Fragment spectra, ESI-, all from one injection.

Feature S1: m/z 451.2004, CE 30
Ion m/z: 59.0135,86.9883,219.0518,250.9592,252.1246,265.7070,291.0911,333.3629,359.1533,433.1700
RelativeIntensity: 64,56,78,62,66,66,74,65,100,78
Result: No confident match or formula. Eluted at 3.7 min.

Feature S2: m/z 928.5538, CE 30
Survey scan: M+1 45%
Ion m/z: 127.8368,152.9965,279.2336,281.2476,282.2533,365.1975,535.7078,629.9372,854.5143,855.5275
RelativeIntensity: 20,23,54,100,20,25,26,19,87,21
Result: No annotation. Eluted at 3.7 min.

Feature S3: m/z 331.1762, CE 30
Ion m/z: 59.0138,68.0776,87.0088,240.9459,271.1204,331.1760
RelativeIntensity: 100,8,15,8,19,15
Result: Ion formula C16H27O7-; adduct and structure open. Estimated probability 0.98. Eluted at 3.7 min.
Peaks: 59.0138 C2H3O2-; 87.0088 C3H3O3-; 331.1760 C16H27O7- (precursor)

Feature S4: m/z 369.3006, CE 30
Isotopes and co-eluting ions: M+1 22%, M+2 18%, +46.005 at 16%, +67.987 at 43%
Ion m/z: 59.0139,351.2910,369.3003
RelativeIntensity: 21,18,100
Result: Ion formula C22H41O4-; adduct and structure open. Estimated probability 0.99. Eluted at 3.7 min.
Possible structures for C22H42O4 [M-H]- (probability): Docosanedioate, O=C(O)CCCCCCCCCCCCCCCCCCCCC(=O)O, p=18%; not listed, p=82%
Peaks: 59.0139 C2H3O2-; 351.2910 C22H39O3- (loss of H2O); 369.3003 C22H41O4- (precursor)

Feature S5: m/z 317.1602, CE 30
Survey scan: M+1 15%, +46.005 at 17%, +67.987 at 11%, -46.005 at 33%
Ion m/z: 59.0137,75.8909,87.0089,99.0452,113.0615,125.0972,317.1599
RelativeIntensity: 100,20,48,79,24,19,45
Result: Ion formula C15H25O7-; adduct and structure open. Estimated probability 0.92. Eluted at 3.7 min.
Peaks: 59.0137 C2H3O2-; 87.0089 C3H3O3-; 99.0452 C5H7O2-; 113.0615 C6H9O2-; 125.0972 C8H13O- (loss of C7H12O6); 317.1599 C15H25O7- (precursor)

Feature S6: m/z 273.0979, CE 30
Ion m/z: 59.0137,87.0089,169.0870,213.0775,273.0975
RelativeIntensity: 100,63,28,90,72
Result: Ion formula C12H17O7-; adduct and structure open. Estimated probability 0.99. Eluted at 3.7 min.
Peaks: 59.0137 C2H3O2-; 87.0089 C3H3O3- (loss of C9H14O4); 169.0870 C9H13O3- (loss of C3H4O4); 213.0775 C10H13O5- (loss of C2H4O2); 273.0975 C12H17O7- (precursor)

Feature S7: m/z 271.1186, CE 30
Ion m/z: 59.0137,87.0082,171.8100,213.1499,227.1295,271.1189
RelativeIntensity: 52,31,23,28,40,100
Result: Ion formula C13H19O6-; adduct and structure open. Estimated probability 0.92. Eluted at 3.7 min.
Possible structures for C13H20O6 [M-H]- (probability): Asperitaconic acid B, C=C(C(=O)O)C(CCCCCCOC(C)=O)C(=O)O, p=9%; 6-Acetoxy-piliformic-acid, CC(=O)OCCCCCC=C(C(=O)O)C(C)C(=O)O, p=7%; not listed, p=84%
Peaks: 59.0137 C2H3O2-; 87.0082 C3H3O3- (loss of C10H16O3); 227.1295 C12H19O4- (loss of CO2); 271.1189 C13H19O6- (precursor)

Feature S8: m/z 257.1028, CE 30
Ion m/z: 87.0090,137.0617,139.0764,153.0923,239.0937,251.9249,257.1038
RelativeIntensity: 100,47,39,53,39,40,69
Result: Ion formula C12H17O6-; adduct and structure open. Estimated probability 0.90. Eluted at 3.7 min.
Peaks: 87.0090 C3H3O3- (loss of C9H14O3); 137.0617 C8H9O2- (loss of C4H8O4); 139.0764 C8H11O2- (loss of C4H6O4); 153.0923 C9H13O2- (loss of C3H4O4); 257.1038 C12H17O6- (precursor)

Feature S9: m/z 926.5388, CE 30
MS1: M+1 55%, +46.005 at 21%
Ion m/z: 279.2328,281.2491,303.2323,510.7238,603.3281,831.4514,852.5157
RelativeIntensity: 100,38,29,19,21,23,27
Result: Not annotated. Eluted at 3.7 min.

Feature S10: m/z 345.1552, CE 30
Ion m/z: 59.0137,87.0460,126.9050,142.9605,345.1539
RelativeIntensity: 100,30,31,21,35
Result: Ion formula C16H25O8-; adduct and structure open. Estimated probability 0.91. Eluted at 3.7 min.
Peaks: 59.0137 C2H3O2-; 87.0460 C4H7O2-; 345.1539 C16H25O8- (precursor)

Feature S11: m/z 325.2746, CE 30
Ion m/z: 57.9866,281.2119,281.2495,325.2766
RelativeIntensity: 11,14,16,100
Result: Ion formula C20H37O3-; adduct and structure open. Estimated probability 0.96. Eluted at 3.7 min.
Peaks: 281.2119 C17H29O3- (loss of C3H8); 281.2495 C18H33O2- (loss of C2H4O); 325.2766 C20H37O3- (precursor)

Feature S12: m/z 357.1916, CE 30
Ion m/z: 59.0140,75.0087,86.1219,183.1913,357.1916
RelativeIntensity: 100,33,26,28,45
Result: Ion formula C18H29O7-; adduct and structure open. Estimated probability 0.91. Eluted at 3.7 min.
Peaks: 59.0140 C2H3O2-; 75.0087 C2H3O3-; 357.1916 C18H29O7- (precursor)

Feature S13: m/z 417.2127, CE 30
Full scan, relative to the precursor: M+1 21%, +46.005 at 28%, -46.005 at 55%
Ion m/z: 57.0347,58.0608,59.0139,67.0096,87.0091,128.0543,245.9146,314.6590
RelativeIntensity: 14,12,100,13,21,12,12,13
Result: Ion formula C20H33O9-; adduct and structure open. Estimated probability 0.97. Eluted at 3.7 min.
Peaks: 57.0347 C3H5O-; 59.0139 C2H3O2-; 87.0091 C3H3O3-

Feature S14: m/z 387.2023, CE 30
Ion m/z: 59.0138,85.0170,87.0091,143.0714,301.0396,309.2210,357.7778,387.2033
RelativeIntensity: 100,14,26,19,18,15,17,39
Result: Ion formula C19H31O8-; adduct and structure open. Estimated probability 0.99. Eluted at 3.7 min.
Peaks: 59.0138 C2H3O2-; 87.0091 C3H3O3-; 143.0714 C7H11O3-; 387.2033 C19H31O8- (precursor)

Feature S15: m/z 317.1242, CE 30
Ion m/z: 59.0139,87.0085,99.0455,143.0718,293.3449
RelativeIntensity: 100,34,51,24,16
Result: Ion formula C14H21O8-; adduct and structure open. Estimated probability 0.94. Eluted at 3.7 min.
Peaks: 59.0139 C2H3O2-; 87.0085 C3H3O3-; 99.0455 C5H7O2-; 143.0718 C7H11O3- (loss of C7H10O5)

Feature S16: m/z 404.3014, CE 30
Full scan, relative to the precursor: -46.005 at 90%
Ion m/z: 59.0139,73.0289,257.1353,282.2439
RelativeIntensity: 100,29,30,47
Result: Ion formula C21H42NO6-; adduct and structure open. Estimated probability 0.93. Eluted at 3.7 min.
Peaks: 59.0139 C2H3O2-; 73.0289 C3H5O2-; 282.2439 C17H32NO2- (loss of C4H10O4)

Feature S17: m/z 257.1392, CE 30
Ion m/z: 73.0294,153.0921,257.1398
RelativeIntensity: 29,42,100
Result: Ion formula C13H21O5-; adduct and structure open. Estimated probability 0.98. Eluted at 3.7 min.
Peaks: 73.0294 C3H5O2- (loss of C10H16O3); 153.0921 C9H13O2- (loss of C4H8O3); 257.1398 C13H21O5- (precursor)

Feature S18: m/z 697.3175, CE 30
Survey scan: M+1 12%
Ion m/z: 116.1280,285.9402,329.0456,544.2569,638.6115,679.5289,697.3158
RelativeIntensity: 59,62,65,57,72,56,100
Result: Not annotated. Eluted at 3.7 min.

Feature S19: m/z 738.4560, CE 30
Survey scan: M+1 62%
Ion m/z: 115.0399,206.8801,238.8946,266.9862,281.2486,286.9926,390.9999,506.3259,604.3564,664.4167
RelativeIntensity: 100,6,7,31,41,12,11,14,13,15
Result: No confident match or formula. Eluted at 3.7 min.

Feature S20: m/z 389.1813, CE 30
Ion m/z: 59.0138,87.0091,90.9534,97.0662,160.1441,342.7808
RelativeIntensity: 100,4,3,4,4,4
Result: Ion formula C18H29O9-; adduct and structure open. Estimated probability 0.98. Eluted at 3.7 min.
Peaks: 59.0138 C2H3O2-; 97.0662 C6H9O-

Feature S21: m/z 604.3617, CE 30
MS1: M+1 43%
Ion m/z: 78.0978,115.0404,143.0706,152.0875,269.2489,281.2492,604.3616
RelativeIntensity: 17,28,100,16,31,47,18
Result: Not annotated. Eluted at 3.7 min.

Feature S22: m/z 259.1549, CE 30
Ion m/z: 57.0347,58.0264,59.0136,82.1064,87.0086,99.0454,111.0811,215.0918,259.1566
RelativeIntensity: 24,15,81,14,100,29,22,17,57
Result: Ion formula C13H23O5-; adduct and structure open. Estimated probability 1.00. Eluted at 3.7 min.
Peaks: 57.0347 C3H5O-; 59.0136 C2H3O2-; 87.0086 C3H3O3- (loss of C10H20O2); 99.0454 C5H7O2- (loss of C8H16O3); 111.0811 C7H11O- (loss of C6H12O4); 215.0918 C10H15O5- (loss of C3H8); 259.1566 C13H23O5- (precursor)

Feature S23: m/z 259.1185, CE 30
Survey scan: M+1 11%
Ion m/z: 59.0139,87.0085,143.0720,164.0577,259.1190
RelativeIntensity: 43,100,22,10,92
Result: Ion formula C12H19O6-; adduct and structure open. Estimated probability 0.99. Eluted at 3.8 min.
Peaks: 59.0139 C2H3O2-; 87.0085 C3H3O3- (loss of C9H16O3); 143.0720 C7H11O3- (loss of C5H8O3); 259.1190 C12H19O6- (precursor)

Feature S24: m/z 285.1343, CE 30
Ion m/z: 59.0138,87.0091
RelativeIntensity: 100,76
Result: Ion formula C14H21O6-; adduct and structure open. Estimated probability 0.98. Eluted at 3.8 min.
Peaks: 59.0138 C2H3O2-; 87.0091 C3H3O3- (loss of C11H18O3)

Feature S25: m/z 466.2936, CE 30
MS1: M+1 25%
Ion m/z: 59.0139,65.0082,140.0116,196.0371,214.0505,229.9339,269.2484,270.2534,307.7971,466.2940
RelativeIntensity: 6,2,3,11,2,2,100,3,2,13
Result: Level 3: LPE 17:0 | C22H46NO7P | [M-H]-. Eluted at 3.8 min.
Peaks: 59.0139 C2H3O2-; 196.0371 C5H11NO5P-; 269.2484 C17H33O2- (loss of C5H12NO5P); 466.2940 C22H45NO7P- (precursor)

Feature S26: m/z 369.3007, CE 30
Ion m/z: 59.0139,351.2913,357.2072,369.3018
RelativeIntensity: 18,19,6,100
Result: Ion formula C22H41O4-; adduct and structure open. Estimated probability 0.99. Eluted at 3.8 min.
Peaks: 59.0139 C2H3O2-; 351.2913 C22H39O3- (loss of H2O); 369.3018 C22H41O4- (precursor)

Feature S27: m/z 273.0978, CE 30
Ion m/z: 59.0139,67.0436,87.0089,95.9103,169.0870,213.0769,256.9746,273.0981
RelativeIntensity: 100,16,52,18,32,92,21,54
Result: Ion formula C12H17O7-; adduct and structure open. Estimated probability 0.99. Eluted at 3.8 min.
Peaks: 59.0139 C2H3O2-; 87.0089 C3H3O3- (loss of C9H14O4); 169.0870 C9H13O3- (loss of C3H4O4); 213.0769 C10H13O5- (loss of C2H4O2); 273.0981 C12H17O7- (precursor)

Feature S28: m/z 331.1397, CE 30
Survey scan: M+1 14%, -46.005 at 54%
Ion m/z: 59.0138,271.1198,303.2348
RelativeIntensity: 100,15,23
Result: Ion formula C15H23O8-; adduct and structure open. Estimated probability 0.99. Eluted at 3.8 min.
Peaks: 59.0138 C2H3O2-

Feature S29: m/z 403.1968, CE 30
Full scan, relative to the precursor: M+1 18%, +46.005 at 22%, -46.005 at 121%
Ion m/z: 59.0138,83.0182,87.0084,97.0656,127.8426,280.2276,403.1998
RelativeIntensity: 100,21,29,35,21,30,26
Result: Ion formula C19H31O9-; adduct and structure open. Estimated probability 0.93. Eluted at 3.8 min.
Peaks: 59.0138 C2H3O2-; 87.0084 C3H3O3-; 97.0656 C6H9O-; 403.1998 C19H31O9- (precursor)

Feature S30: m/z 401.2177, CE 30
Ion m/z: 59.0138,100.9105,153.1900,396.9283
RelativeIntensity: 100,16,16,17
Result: Ion formula C20H33O8-; adduct and structure open. Estimated probability 0.98. Eluted at 3.8 min.
Peaks: 59.0138 C2H3O2-

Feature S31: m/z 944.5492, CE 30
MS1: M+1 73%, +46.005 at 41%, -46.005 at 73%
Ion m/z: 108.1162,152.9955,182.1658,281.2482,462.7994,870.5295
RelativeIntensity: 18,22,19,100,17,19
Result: No confident match or formula. Eluted at 3.8 min.

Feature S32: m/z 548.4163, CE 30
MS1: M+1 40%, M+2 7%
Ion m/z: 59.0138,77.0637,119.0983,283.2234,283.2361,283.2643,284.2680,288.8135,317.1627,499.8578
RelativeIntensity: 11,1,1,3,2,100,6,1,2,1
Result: No confident match or formula. Eluted at 3.8 min.

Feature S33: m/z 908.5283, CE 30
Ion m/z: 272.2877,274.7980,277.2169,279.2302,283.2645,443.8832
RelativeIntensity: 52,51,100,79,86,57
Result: No confident match or formula. Eluted at 3.8 min.

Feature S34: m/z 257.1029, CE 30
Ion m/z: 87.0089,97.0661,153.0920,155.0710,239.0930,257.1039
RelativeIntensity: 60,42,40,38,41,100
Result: Ion formula C12H17O6-; adduct and structure open. Estimated probability 0.96. Eluted at 3.8 min.
Peaks: 87.0089 C3H3O3- (loss of C9H14O3); 97.0661 C6H9O- (loss of C6H8O5); 153.0920 C9H13O2- (loss of C3H4O4); 155.0710 C8H11O3- (loss of C4H6O3); 239.0930 C12H15O5- (loss of H2O); 257.1039 C12H17O6- (precursor)

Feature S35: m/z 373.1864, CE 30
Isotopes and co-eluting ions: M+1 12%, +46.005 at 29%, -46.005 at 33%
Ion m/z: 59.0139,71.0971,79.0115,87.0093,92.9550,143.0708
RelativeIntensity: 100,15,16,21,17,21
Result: Ion formula C18H29O8-; adduct and structure open. Estimated probability 0.98. Eluted at 3.8 min.
Peaks: 59.0139 C2H3O2-; 87.0093 C3H3O3-; 143.0708 C7H11O3-

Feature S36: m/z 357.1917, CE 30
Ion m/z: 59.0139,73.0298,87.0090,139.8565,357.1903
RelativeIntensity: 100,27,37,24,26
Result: Ion formula C18H29O7-; adduct and structure open. Estimated probability 0.90. Eluted at 3.8 min.
Peaks: 59.0139 C2H3O2-; 73.0298 C3H5O2-; 87.0090 C3H3O3-; 357.1903 C18H29O7- (precursor)

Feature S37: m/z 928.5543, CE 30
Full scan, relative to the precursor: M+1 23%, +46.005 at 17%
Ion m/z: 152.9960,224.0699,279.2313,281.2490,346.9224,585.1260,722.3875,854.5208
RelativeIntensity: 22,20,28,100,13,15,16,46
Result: No annotation. Eluted at 3.8 min.

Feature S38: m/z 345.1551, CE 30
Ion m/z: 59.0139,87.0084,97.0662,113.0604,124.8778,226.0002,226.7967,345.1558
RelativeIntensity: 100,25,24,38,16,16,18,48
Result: Ion formula C16H25O8-; adduct and structure open. Estimated probability 0.97. Eluted at 3.8 min.
Peaks: 59.0139 C2H3O2-; 87.0084 C3H3O3-; 97.0662 C6H9O-; 113.0604 C6H9O2-; 345.1558 C16H25O8- (precursor)

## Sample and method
Organism: Caenorhabditis elegans
Instrument: Thermo Orbitrap ID-X Tribrid
Study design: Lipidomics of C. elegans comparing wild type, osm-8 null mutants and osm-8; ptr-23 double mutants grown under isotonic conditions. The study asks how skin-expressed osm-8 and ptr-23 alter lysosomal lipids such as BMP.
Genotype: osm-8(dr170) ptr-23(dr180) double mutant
Method: negative mode lipidomics, C18
Time: day 1 adult
Material: whole worms (day 1 adults)
Medium: NGM plates with OP50, 51 mM NaCl
Dataset: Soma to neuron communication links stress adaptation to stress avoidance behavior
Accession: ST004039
